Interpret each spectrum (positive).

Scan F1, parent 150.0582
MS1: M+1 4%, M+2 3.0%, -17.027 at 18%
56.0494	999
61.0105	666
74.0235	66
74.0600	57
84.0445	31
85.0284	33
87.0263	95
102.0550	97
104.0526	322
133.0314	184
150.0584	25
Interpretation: Level 2: Methionine | C5H11NO2S | [M+H]+ | CSCCC(N)C(=O)O. Belongs to Organic acids and derivatives / Carboxylic acids and derivatives. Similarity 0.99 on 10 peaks. It comes off at 731 s. CE 50.
Annotated peaks: 56.0494 C3H6N+; 61.0105 C2H5S+; 74.0235 C2H4NO2+; 74.0600 C3H8NO+; 84.0445 C4H6NO+; 85.0284 C4H5O2+; 87.0263 C4H7S+; 102.0550 C4H8NO2+; 104.0526 C4H10NS+; 133.0314 C5H9O2S+; 150.0584 precursor

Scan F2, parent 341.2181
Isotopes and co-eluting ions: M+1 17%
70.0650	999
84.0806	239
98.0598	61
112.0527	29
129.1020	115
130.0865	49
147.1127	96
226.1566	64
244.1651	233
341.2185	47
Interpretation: [M+H]+ of prolylprolyllysine (C16H28N4O4); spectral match. NCCCCC(NC(=O)C1CCCN1C(=O)C1CCCN1)C(=O)O. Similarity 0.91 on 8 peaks. It comes off at 731 s. CE 50.
Annotated peaks: 70.0650 C4H8N+ pyrrolinium (proline/pyrrolidine immonium); 84.0806 C5H10N+; 98.0598 C5H8NO+ (piece *C(=O)C1CCCN1); 129.1020 C6H13N2O+; 130.0865 C6H12NO2+ (piece *C(CCCCN)C(=O)O); 147.1127 C6H15N2O2+ (piece *NC(CCCCN)C(=O)O); 244.1651 C11H22N3O3+ (piece *N1CCCC1C(=O)NC(CCCCN)C(=O)O); 341.2185 precursor

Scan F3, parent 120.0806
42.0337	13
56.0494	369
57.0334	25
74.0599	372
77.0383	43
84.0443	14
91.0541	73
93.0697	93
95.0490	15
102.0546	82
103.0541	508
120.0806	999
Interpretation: Ion formula C8H10N+; adduct and structure open. Possibly formed in the source. (p = 1.00). It comes off at 731 s. CE 50.
Annotated peaks: 56.0494 C3H6N+; 77.0383 C6H5+; 91.0541 C7H7+; 93.0697 C7H9+; 103.0541 C8H7+; 120.0806 precursor

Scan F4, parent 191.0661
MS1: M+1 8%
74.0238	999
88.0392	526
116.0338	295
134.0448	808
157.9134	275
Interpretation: Likely formula C6H10N2O5 ([M+H]+, ion C6H11N2O5+). Class: Carboxylic acids and derivatives. (p = 1.00). It comes off at 732 s. CE 50.
Chance of each structure for C6H10N2O5 [M+H]+: 23% Glycyl-dl-aspartic acid, NCC(=O)NC(CC(=O)O)C(=O)O; 7% 2-(methylcarbamoylamino)butanedioic acid, CNC(=O)NC(CC(=O)O)C(=O)O; 70% none of these
Annotated peaks: 74.0238 C2H4NO2+; 88.0392 C3H6NO2+; 116.0338 C4H6NO3+; 134.0448 C4H8NO4+

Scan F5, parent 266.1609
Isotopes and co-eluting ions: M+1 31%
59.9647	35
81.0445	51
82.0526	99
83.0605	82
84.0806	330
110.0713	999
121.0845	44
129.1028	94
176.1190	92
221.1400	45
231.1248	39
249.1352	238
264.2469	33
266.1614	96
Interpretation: Ion formula C12H20N5O2+; adduct and structure open. Class: Carboxylic acids and derivatives. (p = 0.95). It comes off at 732 s. CE 50.
Annotated peaks: 81.0445 C4H5N2+; 83.0605 C4H7N2+; 84.0806 C5H10N+; 110.0713 C5H8N3+; 129.1028 C6H13N2O+; 176.1190 C10H14N3+; 249.1352 C12H17N4O2+; 266.1614 precursor

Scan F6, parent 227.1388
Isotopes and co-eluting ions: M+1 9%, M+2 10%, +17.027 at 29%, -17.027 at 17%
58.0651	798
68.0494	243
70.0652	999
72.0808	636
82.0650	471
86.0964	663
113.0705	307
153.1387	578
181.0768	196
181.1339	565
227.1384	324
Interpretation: Likely formula C11H18N2O3 ([M+H]+, ion C11H19N2O3+). Class: Carboxylic acids and derivatives. (p = 0.98). It comes off at 733 s. CE 50.
Chance of each structure for C11H18N2O3 [M+H]+: 12% cyclo(L-Leu-L-4-Hyp), CC(C)CC1NC(=O)C2CC(O)CN2C1=O; 10% CC(C)CC1NC(=O)C2C(O)CCN2C1=O; 7% CCC(C)C1NC(=O)C2C(O)CCN2C1=O; 4% CCC(C)C1NC(=O)C2CCC(O)N2C1=O; 4% Staphyloamide A, CCC(C)C1NC(=O)C2(O)CCCN2C1=O; 63% none of these
Annotated peaks: 58.0651 C3H8N+; 68.0494 C4H6N+; 70.0652 C4H8N+; 72.0808 C4H10N+; 82.0650 C5H8N+; 86.0964 C5H12N+; 113.0705 C5H9N2O+; 153.1387 C9H17N2+; 181.1339 C10H17N2O+; 227.1384 precursor

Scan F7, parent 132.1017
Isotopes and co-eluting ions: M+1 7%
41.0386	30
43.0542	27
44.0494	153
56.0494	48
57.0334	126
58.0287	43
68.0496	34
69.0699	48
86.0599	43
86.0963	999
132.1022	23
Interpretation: C6H13NO2, [M+H]+: Leucine or an isomer (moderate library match). CC(C)CC(N)C(=O)O Could also be Norleucine (CCCCC(N)C(=O)O). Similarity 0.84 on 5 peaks. It comes off at 733 s. CE 50.
Annotated peaks: 41.0386 C3H5+; 43.0542 C3H7+; 44.0494 C2H6N+; 69.0699 C5H9+; 86.0963 C5H12N+; 132.1022 precursor

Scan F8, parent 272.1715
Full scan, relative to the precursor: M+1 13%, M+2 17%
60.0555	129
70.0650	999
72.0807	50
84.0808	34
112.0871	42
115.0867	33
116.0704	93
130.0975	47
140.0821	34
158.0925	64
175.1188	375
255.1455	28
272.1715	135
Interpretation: Likely formula C11H21N5O3 ([M+H]+, ion C11H22N5O3+). (p = 0.97). It comes off at 733 s. CE 50.
Chance of each structure for C11H21N5O3 [M+H]+: 40% NC(N)=NCCCC(N)C(=O)N1CCCC1C(=O)O; 7% Prolylarginine, N=C(N)NCCCC(NC(=O)C1CCCN1)C(=O)O; 53% none of these
Annotated peaks: 70.0650 C4H8N+; 72.0807 C4H10N+; 112.0871 C5H10N3+; 116.0704 C5H10NO2+; 130.0975 C5H12N3O+; 158.0925 C6H12N3O2+; 175.1188 C6H15N4O2+; 272.1715 precursor

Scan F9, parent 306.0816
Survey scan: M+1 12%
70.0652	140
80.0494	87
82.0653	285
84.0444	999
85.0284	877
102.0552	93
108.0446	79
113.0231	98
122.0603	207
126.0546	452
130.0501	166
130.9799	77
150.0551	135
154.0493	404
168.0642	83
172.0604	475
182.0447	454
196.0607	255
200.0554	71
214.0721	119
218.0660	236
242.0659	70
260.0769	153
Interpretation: Likely formula C11H15NO9 ([M+H]+, ion C11H16NO9+). Class: Carboxylic acids and derivatives. (p = 0.99). It comes off at 733 s. CE 50.
Annotated peaks: 70.0652 C4H8N+; 80.0494 C5H6N+; 82.0653 C5H8N+; 84.0444 C4H6NO+; 85.0284 C4H5O2+; 102.0552 C4H8NO2+; 108.0446 C6H6NO+; 113.0231 C5H5O3+; 122.0603 C7H8NO+; 126.0546 C6H8NO2+; 130.0501 C5H8NO3+; 150.0551 C8H8NO2+; 154.0493 C7H8NO3+; 172.0604 C7H10NO4+; 182.0447 C8H8NO4+; 196.0607 C9H10NO4+; 200.0554 C8H10NO5+; 218.0660 C8H12NO6+; 242.0659 C10H12NO6+; 260.0769 C10H14NO7+

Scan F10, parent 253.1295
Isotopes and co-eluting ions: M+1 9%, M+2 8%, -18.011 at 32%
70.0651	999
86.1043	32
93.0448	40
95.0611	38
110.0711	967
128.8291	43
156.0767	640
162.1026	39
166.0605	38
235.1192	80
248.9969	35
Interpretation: Ion formula C11H17N4O3+; adduct and structure open. Class: Carboxylic acids and derivatives. (p = 1.00). It comes off at 733 s. CE 50.
Annotated peaks: 70.0651 C4H8N+; 110.0711 C5H8N3+; 156.0767 C6H10N3O2+; 235.1192 C11H15N4O2+

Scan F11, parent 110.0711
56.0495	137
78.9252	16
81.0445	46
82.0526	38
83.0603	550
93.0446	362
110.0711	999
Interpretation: Ion formula C5H8N3+; adduct and structure open. Possibly formed in the source. (p = 1.00). It comes off at 733 s. CE 50.
Annotated peaks: 56.0495 C3H6N+; 81.0445 C4H5N2+; 83.0603 C4H7N2+; 93.0446 C5H5N2+; 110.0711 precursor

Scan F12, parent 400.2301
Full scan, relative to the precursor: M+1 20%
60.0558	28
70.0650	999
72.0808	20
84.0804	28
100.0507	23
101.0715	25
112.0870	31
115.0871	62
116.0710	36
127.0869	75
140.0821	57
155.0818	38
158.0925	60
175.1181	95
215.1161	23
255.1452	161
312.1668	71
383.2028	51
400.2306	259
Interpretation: Likely formula C16H29N7O5 ([M+H]+, ion C16H30N7O5+). Class: Polypeptides. (p = 0.99). It comes off at 733 s. CE 50.
Annotated peaks: 70.0650 C4H8N+; 115.0871 C5H11N2O+; 127.0869 C6H11N2O+; 140.0821 C6H10N3O+; 158.0925 C6H12N3O2+; 175.1181 C6H15N4O2+; 255.1452 C11H19N4O3+; 312.1668 C13H22N5O4+; 383.2028 C16H27N6O5+; 400.2306 precursor

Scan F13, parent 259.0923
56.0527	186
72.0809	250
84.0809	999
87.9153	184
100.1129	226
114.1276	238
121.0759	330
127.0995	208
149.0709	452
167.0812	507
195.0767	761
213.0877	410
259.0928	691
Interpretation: Likely formula C10H14N2O6 ([M+H]+, ion C10H15N2O6+). Class: Carboxylic acids and derivatives. (p = 0.90). It comes off at 733 s. CE 50.
Chance of each structure for C10H14N2O6 [M+H]+: 18% O=C(O)CCC1N=C(O)C(CCC(=O)O)N=C1O; 13% N#CCCC(NC(CCC(=O)O)C(=O)O)C(=O)O (in silico); 4% 5,10-dioxo-1,6-diazecane-2,7-dicarboxylic acid, O=C1CCC(C(=O)O)NC(=O)CCC(C(=O)O)N1; 3% PyroGlu-Glu, O=C(O)CCC(NC(=O)C1CCC(=O)N1)C(=O)O; 62% none of these
Annotated peaks: 72.0809 C4H10N+; 84.0809 C5H10N+; 121.0759 C7H9N2+; 149.0709 C8H9N2O+; 167.0812 C8H11N2O2+; 195.0767 C9H11N2O3+; 213.0877 C9H13N2O4+; 259.0928 precursor

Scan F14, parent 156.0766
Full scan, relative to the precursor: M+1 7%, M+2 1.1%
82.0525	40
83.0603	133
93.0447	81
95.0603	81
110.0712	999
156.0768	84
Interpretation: [M+H]+, C6H9N3O2, NC(Cc1cnc[nH]1)C(=O)O, histidine [level 2] Possibly an in-source product of F10. It comes off at 734 s. CE 50.
Annotated peaks: 83.0603 C4H7N2+ (piece *Cc1cnc[nH]1); 93.0447 C5H5N2+; 95.0603 C5H7N2+; 110.0712 C5H8N3+ histidine immonium; 156.0768 precursor

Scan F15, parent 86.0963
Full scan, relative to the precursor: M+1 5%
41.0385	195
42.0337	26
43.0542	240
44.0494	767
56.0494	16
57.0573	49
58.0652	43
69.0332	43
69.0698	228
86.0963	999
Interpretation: Ion formula C5H12N+; adduct and structure open. Possibly formed in the source. (p = 1.00). It comes off at 734 s. CE 50.
Annotated peaks: 41.0385 C3H5+; 43.0542 C3H7+; 44.0494 C2H6N+; 58.0652 C3H8N+; 69.0698 C5H9+; 86.0963 precursor

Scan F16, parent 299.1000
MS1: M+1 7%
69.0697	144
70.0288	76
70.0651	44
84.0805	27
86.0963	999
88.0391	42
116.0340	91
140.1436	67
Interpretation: Likely formula C9H19N2O7P ([M+H]+, ion C9H20N2O7P+). Class: Carboxylic acids and derivatives. (p = 0.99). It comes off at 734 s. CE 50.
Chance of each structure for C9H19N2O7P [M+H]+: 19% CCC(C)C(N)C(=O)NC(COP(=O)(O)O)C(=O)O (in silico); 4% CC(C)CC(N)C(=O)NC(COP(=O)(O)O)C(=O)O (in silico); 77% none of these
Annotated peaks: 69.0697 C5H9+; 70.0288 C3H4NO+; 70.0651 C4H8N+; 86.0963 C5H12N+; 88.0391 C3H6NO2+; 116.0340 C4H6NO3+; 140.1436 C9H18N+

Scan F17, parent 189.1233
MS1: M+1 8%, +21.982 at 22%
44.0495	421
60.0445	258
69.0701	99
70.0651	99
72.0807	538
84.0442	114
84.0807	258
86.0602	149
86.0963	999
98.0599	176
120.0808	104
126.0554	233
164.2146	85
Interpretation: Ion formula C8H17N2O3+; adduct and structure open. Class: Carboxylic acids and derivatives. Possibly formed in the source. (p = 1.00). It comes off at 734 s. CE 50.
Annotated peaks: 44.0495 C2H6N+; 60.0445 C2H6NO+; 69.0701 C5H9+; 70.0651 C4H8N+; 72.0807 C4H10N+; 84.0442 C4H6NO+; 84.0807 C5H10N+; 86.0602 C4H8NO+; 86.0963 C5H12N+; 98.0599 C5H8NO+; 126.0554 C6H8NO2+

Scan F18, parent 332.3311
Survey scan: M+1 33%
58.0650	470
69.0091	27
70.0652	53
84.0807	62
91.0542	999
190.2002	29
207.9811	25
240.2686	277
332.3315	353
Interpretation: Ion formula C23H42N+; adduct and structure open. (p = 1.00). It comes off at 734 s. CE 50.
Annotated peaks: 58.0650 C3H8N+; 70.0652 C4H8N+; 84.0807 C5H10N+; 91.0542 C7H7+; 240.2686 C16H34N+; 332.3315 precursor

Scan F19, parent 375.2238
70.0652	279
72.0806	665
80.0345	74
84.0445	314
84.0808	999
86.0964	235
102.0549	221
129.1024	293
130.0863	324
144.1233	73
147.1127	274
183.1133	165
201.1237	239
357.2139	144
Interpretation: Likely formula C16H30N4O6 ([M+H]+, ion C16H31N4O6+). (p = 1.00). It comes off at 734 s. CE 50.
Chance of each structure for C16H30N4O6 [M+H]+: 54% glutamylvalyllysine, CC(C)C(NC(=O)C(N)CCC(=O)O)C(=O)NC(CCCCN)C(=O)O; 46% none of these
Annotated peaks: 70.0652 C4H8N+; 72.0806 C4H10N+; 80.0345 CH6NO3+; 84.0445 C4H6NO+; 84.0808 C5H10N+; 86.0964 C5H12N+; 102.0549 C4H8NO2+; 129.1024 C6H13N2O+; 130.0863 C6H12NO2+; 147.1127 C6H15N2O2+; 183.1133 C9H15N2O2+; 201.1237 C9H17N2O3+; 357.2139 C16H29N4O5+

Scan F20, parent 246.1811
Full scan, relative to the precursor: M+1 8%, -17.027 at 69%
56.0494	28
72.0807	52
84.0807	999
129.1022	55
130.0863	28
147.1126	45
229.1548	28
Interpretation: Likely formula C11H23N3O3 ([M+H]+, ion C11H24N3O3+). Class: Carboxylic acids and derivatives. (p = 1.00). It comes off at 735 s. CE 50.
Chance of each structure for C11H23N3O3 [M+H]+: 30% Lysylvaline, CC(C)C(NC(=O)C(N)CCCCN)C(=O)O; 5% Valyllysine, CC(C)C(N)C(=O)NC(CCCCN)C(=O)O; 65% none of these
Annotated peaks: 72.0807 C4H10N+; 84.0807 C5H10N+; 129.1022 C6H13N2O+; 147.1126 C6H15N2O2+

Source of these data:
Species: Escherichia coli
MS platform: Thermo Orbitrap Exploris 240
Sample metadata: time: 0 h; material: culture supernatant; dose: 4x MIC; strain: clinical isolate
Dataset: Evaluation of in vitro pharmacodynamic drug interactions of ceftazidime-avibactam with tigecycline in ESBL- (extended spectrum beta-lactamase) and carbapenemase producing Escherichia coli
